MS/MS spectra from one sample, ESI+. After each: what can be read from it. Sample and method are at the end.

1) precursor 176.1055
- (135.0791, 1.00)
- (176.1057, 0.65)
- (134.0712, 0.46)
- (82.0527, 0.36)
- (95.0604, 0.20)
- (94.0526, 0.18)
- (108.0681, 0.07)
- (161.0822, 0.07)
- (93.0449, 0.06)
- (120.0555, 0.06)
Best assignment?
Unknown. Observed at 398 s.

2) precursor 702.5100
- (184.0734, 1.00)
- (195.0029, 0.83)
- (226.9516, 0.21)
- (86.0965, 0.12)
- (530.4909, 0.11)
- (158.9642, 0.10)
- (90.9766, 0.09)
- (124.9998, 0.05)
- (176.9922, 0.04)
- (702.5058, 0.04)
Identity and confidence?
Level 3: PC 30:2 | C38H72NO8P | [M+H]+. Observed at 462 s.
Peaks:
- 702.5058 = C38H73NO8P+ precursor
- 184.0734 = C5H15NO4P+
- 124.9998 = C2H6O4P+
- 86.0965 = C5H12N+

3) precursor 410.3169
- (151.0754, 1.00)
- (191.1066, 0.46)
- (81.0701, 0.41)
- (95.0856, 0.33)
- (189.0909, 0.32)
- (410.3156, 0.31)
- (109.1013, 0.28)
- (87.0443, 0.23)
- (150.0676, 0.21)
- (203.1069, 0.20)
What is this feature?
Precursor ion composition C28H42O2+; no structure assigned. Observed at 364 s.
Peaks:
- 410.3156 = C28H42O2+ precursor
- 203.1069 = C13H15O2+
- 191.1066 = C12H15O2+
- 189.0909 = C12H13O2+
- 151.0754 = C9H11O2+
- 150.0676 = C9H10O2+•
- 109.1013 = C8H13+
- 95.0856 = C7H11+
- 87.0443 = C4H7O2+
- 81.0701 = C6H9+

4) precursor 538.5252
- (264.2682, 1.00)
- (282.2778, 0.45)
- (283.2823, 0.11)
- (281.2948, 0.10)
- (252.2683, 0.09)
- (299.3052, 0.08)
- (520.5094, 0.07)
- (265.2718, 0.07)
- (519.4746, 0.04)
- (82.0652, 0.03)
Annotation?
Not annotated. Observed at 458 s.

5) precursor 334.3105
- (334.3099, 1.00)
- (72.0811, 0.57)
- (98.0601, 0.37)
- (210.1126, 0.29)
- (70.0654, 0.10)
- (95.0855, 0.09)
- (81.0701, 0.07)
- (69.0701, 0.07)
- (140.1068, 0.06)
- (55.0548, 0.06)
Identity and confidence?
The ion is C22H40NO+. Class: Pyrrolidines. Observed at 352 s.
Peaks:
- 334.3099 = C22H40NO+ precursor
- 140.1068 = C8H14NO+
- 98.0601 = C5H8NO+
- 95.0855 = C7H11+
- 81.0701 = C6H9+
- 72.0811 = C4H10N+
- 70.0654 = C4H8N+
- 69.0701 = C5H9+
- 55.0548 = C4H7+

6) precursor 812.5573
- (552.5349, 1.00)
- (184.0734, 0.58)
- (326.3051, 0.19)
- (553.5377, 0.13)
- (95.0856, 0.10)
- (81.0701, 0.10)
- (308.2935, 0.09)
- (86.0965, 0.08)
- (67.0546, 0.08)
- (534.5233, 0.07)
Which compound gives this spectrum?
C41H83NO12P+; most likely C41H82NO12P as [M+H]+. No structure assigned. Observed at 463 s.
Peaks:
- 552.5349 = C35H70NO3+
- 534.5233 = C35H68NO2+
- 326.3051 = C20H40NO2+
- 308.2935 = C20H38NO+
- 184.0734 = C5H15NO4P+
- 95.0856 = C7H11+
- 86.0965 = C5H12N+
- 81.0701 = C6H9+
- 67.0546 = C5H7+

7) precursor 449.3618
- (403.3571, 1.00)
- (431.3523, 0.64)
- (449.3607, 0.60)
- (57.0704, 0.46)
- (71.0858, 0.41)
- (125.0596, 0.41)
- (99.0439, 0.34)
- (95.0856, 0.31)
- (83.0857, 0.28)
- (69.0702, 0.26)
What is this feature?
The ion is C28H49O4+. Observed at 362 s.
Peaks:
- 449.3607 = C28H49O4+ precursor
- 431.3523 = C28H47O3+ loss of H2O
- 403.3571 = C27H47O2+ loss of CH2O2
- 125.0596 = C7H9O2+
- 99.0439 = C5H7O2+
- 95.0856 = C7H11+
- 83.0857 = C6H11+
- 71.0858 = C5H11+
- 69.0702 = C5H9+
- 57.0704 = C4H9+

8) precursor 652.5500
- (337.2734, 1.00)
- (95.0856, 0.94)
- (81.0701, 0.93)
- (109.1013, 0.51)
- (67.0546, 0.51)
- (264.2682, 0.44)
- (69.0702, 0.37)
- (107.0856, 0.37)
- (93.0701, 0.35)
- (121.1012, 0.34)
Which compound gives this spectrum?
The ion is C39H74NO6+. Observed at 392 s.
Peaks:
- 337.2734 = C21H37O3+
- 264.2682 = C18H34N+
- 109.1013 = C8H13+
- 107.0856 = C8H11+
- 95.0856 = C7H11+
- 93.0701 = C7H9+
- 81.0701 = C6H9+
- 69.0702 = C5H9+
- 67.0546 = C5H7+

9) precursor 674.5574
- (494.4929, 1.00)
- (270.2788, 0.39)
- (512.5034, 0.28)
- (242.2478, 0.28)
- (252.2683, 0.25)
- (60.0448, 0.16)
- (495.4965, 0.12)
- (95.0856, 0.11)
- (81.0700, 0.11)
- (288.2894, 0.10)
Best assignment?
C38H76NO8+; most likely C38H75NO8 as [M+H]+. No structure assigned. Class: Sphingolipids. Observed at 377 s.
Peaks:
- 512.5034 = C32H66NO3+
- 494.4929 = C32H64NO2+
- 288.2894 = C17H38NO2+
- 270.2788 = C17H36NO+
- 252.2683 = C17H34N+
- 242.2478 = C15H32NO+
- 95.0856 = C7H11+
- 81.0700 = C6H9+
- 60.0448 = C2H6NO+

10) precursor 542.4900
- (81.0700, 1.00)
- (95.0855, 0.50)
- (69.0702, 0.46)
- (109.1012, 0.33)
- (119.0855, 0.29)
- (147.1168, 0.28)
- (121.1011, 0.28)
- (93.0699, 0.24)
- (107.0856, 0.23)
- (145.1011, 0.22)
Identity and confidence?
The ion is C34H65NNaO2+. Another ion of the same compound would help confirm this. Observed at 363 s.
Peaks:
- 147.1168 = C11H15+
- 145.1011 = C11H13+
- 119.0855 = C9H11+
- 109.1012 = C8H13+
- 107.0856 = C8H11+
- 95.0855 = C7H11+
- 93.0699 = C7H9+
- 81.0700 = C6H9+
- 69.0702 = C5H9+

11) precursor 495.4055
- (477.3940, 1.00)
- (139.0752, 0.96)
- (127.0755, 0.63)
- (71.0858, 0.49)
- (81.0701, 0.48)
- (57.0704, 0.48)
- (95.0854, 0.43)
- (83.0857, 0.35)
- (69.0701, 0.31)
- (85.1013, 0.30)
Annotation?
The ion is C30H55O5+. Observed at 362 s.
Peaks:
- 477.3940 = C30H53O4+ loss of H2O
- 139.0752 = C8H11O2+
- 127.0755 = C7H11O2+
- 95.0854 = C7H11+
- 85.1013 = C6H13+
- 83.0857 = C6H11+
- 81.0701 = C6H9+
- 71.0858 = C5H11+
- 69.0701 = C5H9+
- 57.0704 = C4H9+

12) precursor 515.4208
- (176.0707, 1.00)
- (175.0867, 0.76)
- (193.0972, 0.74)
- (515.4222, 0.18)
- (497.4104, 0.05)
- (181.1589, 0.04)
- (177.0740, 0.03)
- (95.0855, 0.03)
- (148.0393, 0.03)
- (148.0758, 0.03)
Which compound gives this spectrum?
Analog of N-behenoyl-5-hydroxytryptamide (CCCCCCCCCCCCCCCCCCCCCC(=O)NCCc1c[nH]c2ccc(O)cc12); mass difference +15.9949, +O. (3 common, 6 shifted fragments) Ion C32H55N2O3+, neutral C32H54N2O3. Probably an extra oxygen (hydroxylated or oxidized form); the site is not known. The link is tentative. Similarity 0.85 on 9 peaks. Observed at 368 s.
Peaks:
- 515.4222 = C32H55N2O3+ precursor
- 497.4104 = C32H53N2O2+ loss of H2O
- 193.0972 = C10H13N2O2+
- 176.0707 = C10H10NO2+
- 175.0867 = C10H11N2O+
- 148.0758 = C9H10NO+
- 148.0393 = C8H6NO2+
- 95.0855 = C7H11+

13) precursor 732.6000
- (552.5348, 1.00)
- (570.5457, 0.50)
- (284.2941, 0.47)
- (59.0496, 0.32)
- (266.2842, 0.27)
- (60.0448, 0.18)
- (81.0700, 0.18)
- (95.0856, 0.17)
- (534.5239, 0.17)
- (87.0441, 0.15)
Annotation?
Lipid HexCer 35:0;O3 (C41H81NO9, [M+H]+); chains and positions are not fixed. Observed at 403 s.
Peaks:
- 570.5457 = C35H72NO4+
- 552.5348 = C35H70NO3+
- 534.5239 = C35H68NO2+
- 284.2941 = C18H38NO+
- 266.2842 = C18H36N+
- 95.0856 = C7H11+
- 87.0441 = C4H7O2+
- 81.0700 = C6H9+
- 60.0448 = C2H6NO+
- 59.0496 = C3H7O+

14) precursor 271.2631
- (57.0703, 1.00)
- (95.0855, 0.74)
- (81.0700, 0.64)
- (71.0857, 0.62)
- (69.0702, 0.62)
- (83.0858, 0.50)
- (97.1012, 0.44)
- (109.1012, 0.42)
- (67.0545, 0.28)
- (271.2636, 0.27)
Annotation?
C17H35O2+; most likely C17H34O2 as [M+H]+. No structure assigned. Observed at 520 s.
Peaks:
- 271.2636 = C17H35O2+ precursor
- 109.1012 = C8H13+
- 97.1012 = C7H13+
- 95.0855 = C7H11+
- 83.0858 = C6H11+
- 81.0700 = C6H9+
- 71.0857 = C5H11+
- 69.0702 = C5H9+
- 67.0545 = C5H7+
- 57.0703 = C4H9+
Structure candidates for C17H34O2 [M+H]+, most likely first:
- 29% Methyl hexadecanoate, CCCCCCCCCCCCCCCC(=O)OC
- 71% none of these

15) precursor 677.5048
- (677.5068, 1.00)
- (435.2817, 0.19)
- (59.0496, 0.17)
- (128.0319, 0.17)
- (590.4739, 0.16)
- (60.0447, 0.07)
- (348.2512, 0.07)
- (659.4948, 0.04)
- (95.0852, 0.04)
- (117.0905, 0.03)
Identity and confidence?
C37H70N2NaO7+; most likely C37H70N2O7 as [M+Na]+. No structure assigned. Observed at 412 s.
Peaks:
- 677.5068 = C37H70N2NaO7+ precursor
- 659.4948 = C37H68N2NaO6+ loss of H2O
- 435.2817 = C22H40N2NaO5+
- 128.0319 = C3H7NNaO3+
- 117.0905 = C6H13O2+
- 95.0852 = C7H11+
- 60.0447 = C2H6NO+
- 59.0496 = C3H7O+
Structure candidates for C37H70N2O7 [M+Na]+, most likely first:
- 44% CC(C)CCCCCCCCCCCC(=O)OC(CCCCCCCCCCCC(C)C)CC(=O)NCC(=O)NC(CO)C(=O)O
- 16% NAGlySer 15:0/17:0, CCCCCCCCCCCCCCC(=O)OC(CCCCCCCC)CCCCCCCC(=O)NCC(=O)NC(CO)C(=O)O
- 5% CCCC(C)CCCCCCCCCC(CC(=O)NCC(=O)NC(CO)C(=O)O)OC(=O)CCCCCCCCCCCC(C)C
- 35% none of these

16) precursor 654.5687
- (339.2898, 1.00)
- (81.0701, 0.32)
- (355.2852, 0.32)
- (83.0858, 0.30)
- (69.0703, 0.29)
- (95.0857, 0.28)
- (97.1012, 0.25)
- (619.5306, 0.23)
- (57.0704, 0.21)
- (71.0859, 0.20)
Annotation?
The ion is C39H76NO6+. Observed at 440 s.
Peaks:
- 619.5306 = C39H71O5+ loss of H2O + NH3
- 355.2852 = C21H39O4+
- 339.2898 = C21H39O3+
- 97.1012 = C7H13+
- 95.0857 = C7H11+
- 83.0858 = C6H11+
- 81.0701 = C6H9+
- 71.0859 = C5H11+
- 69.0703 = C5H9+
- 57.0704 = C4H9+

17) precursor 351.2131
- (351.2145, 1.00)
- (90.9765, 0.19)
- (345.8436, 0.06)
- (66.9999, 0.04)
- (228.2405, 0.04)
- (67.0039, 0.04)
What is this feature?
Unassigned. Observed at 481 s.

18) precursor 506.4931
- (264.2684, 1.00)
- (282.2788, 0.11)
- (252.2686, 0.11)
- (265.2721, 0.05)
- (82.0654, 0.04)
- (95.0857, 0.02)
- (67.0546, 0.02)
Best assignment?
Cer 18:1;O2/15:0, C33H65NO3, [M+H-H2O]+; ceramide by its class-specific fragments. Double-bond positions are not determined. Observed at 431 s.
Peaks:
- 282.2788 = C18H36NO+
- 264.2684 = C18H34N+
- 252.2686 = C17H34N+

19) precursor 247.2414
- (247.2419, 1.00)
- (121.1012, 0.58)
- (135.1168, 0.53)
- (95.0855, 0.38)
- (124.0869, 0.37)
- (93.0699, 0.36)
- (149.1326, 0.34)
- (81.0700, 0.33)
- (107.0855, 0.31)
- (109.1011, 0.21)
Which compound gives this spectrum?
The ion is C18H31+. Observed at 346 s.
Peaks:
- 247.2419 = C18H31+ precursor
- 149.1326 = C11H17+ loss of C7H14
- 135.1168 = C10H15+
- 109.1011 = C8H13+
- 107.0855 = C8H11+
- 95.0855 = C7H11+
- 93.0699 = C7H9+
- 81.0700 = C6H9+

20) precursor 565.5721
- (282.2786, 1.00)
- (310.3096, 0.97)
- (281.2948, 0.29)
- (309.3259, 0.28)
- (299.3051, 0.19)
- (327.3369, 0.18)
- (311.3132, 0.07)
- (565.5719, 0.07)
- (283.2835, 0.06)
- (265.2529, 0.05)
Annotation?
Not annotated. Observed at 435 s.

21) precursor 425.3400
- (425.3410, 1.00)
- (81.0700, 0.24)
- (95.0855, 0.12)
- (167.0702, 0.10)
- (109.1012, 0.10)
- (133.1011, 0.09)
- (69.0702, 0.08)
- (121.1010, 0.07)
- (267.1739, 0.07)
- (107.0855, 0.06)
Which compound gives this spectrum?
The ion is C29H45O2+. Observed at 354 s.
Peaks:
- 425.3410 = C29H45O2+ precursor
- 267.1739 = C19H23O+
- 133.1011 = C10H13+
- 109.1012 = C8H13+
- 107.0855 = C8H11+
- 95.0855 = C7H11+
- 81.0700 = C6H9+
- 69.0702 = C5H9+

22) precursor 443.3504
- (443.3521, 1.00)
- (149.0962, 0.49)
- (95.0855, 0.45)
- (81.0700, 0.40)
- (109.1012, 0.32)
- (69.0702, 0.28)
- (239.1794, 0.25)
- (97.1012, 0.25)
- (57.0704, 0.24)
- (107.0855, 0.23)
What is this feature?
Best ion formula, uncertain: C29H47O3+. Observed at 340 s.
Peaks:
- 443.3521 = C29H47O3+ precursor
- 239.1794 = C18H23+
- 149.0962 = C10H13O+
- 109.1012 = C8H13+
- 107.0855 = C8H11+
- 97.1012 = C7H13+
- 95.0855 = C7H11+
- 81.0700 = C6H9+
- 69.0702 = C5H9+
- 57.0704 = C4H9+
Structure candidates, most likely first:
- 7% Lexacalcitol, C=C1C(=CC=C2CCCC3(C)C2CCC3C(C)OCCCC(O)(CC)CC)CC(O)CC1O as [M+H-H2O]+
- 4% 4beta-methylzymosterol-4alpha-carboxylate, CC(C)=CCCC(C)C1CCC2C3=C(CCC21C)C1(C)CCC(O)C(C)(C(=O)O)C1CC3 as [M+H]+
- 89% none of these

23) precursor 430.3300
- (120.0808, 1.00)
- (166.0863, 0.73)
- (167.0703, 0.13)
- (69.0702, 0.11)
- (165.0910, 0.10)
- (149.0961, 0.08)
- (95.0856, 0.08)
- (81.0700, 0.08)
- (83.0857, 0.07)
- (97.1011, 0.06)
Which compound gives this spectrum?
C27H44NO3+; most likely C27H43NO3 as [M+H]+. No structure assigned. Observed at 346 s.
Peaks:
- 167.0703 = C9H11O3+
- 166.0863 = C9H12NO2+
- 165.0910 = C10H13O2+
- 149.0961 = C10H13O+
- 120.0808 = C8H10N+
- 97.1011 = C7H13+
- 95.0856 = C7H11+
- 83.0857 = C6H11+
- 81.0700 = C6H9+
- 69.0702 = C5H9+

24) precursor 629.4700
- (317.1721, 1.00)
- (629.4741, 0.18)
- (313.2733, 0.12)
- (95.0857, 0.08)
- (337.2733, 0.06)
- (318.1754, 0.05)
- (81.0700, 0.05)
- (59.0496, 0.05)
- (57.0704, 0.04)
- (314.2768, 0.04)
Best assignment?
Not annotated. Observed at 422 s.

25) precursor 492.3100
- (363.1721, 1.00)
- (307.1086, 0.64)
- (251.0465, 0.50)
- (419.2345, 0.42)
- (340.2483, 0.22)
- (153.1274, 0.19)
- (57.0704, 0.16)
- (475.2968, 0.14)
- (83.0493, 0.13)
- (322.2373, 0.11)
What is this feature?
Not annotated. Observed at 345 s.

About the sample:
Organism or sample type: Homo sapiens
Mass spectrometer: Q Exactive
Material: feces
Extract: ethanol-water (9:1)
Method: C18 positive ESI, Q Exactive
Clinical group: healthy
Data set: Amerindians UrbanizationGradient
Accession: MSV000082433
